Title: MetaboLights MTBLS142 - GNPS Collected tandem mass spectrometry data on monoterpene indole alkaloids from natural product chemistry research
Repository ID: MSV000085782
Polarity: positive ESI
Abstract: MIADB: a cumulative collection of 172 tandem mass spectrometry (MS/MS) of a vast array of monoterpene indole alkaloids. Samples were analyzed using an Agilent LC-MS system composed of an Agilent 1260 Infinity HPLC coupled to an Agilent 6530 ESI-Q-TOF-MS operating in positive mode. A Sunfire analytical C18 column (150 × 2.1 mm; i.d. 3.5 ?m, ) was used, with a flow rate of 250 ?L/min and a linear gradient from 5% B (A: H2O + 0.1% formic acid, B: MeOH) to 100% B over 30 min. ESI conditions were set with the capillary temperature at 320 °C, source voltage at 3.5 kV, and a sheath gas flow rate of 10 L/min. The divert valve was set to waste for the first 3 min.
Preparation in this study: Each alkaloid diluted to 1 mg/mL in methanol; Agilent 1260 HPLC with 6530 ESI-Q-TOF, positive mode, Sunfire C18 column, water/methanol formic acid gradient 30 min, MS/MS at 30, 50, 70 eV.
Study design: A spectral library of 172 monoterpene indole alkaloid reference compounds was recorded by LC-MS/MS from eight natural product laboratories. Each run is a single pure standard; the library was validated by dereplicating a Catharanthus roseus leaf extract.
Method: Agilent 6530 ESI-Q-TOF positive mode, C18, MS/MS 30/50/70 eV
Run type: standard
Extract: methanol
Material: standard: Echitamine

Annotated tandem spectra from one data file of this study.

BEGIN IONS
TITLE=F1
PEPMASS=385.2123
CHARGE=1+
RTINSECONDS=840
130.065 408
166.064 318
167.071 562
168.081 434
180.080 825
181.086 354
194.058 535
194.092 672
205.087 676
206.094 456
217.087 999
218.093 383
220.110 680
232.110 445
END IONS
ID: Ion formula C22H29N2O4+; adduct and structure open. Likely class: Indoles and derivatives.
Assigned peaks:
  130.065: C9H8N+
  166.064: C12H8N+
  167.071: C9H11O3+
  168.081: C12H10N+
  180.080: C13H10N+
  205.087: C12H13O3+
  217.087: C13H13O3+
  220.110: C16H14N+

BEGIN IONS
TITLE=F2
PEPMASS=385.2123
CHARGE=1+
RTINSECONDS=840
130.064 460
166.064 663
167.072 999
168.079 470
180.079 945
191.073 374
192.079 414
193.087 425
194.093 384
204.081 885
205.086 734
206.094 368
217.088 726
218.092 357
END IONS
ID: Ion formula C22H29N2O4+; adduct and structure open. Likely class: Indoles and derivatives.
Assigned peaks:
  130.064: C9H8N+
  166.064: C12H8N+
  168.079: C12H10N+
  180.079: C13H10N+
  192.079: C14H10N+
  193.087: C11H13O3+
  204.081: C15H10N+
  205.086: C12H13O3+
  217.088: C13H13O3+

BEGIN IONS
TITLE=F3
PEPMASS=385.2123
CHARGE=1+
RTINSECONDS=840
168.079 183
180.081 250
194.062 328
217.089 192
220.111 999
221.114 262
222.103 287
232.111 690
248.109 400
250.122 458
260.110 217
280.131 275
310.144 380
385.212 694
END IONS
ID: Ion formula C22H29N2O4+; adduct and structure open. Likely class: Indoles and derivatives.
Assigned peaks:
  168.079: C12H10N+
  180.081: C13H10N+
  194.062: C13H8NO+
  220.111: C16H14N+
  250.122: C17H16NO+
  280.131: C18H18NO2+
  310.144: C19H20NO3+ loss of C3H9NO
  385.212: C22H29N2O4+ precursor
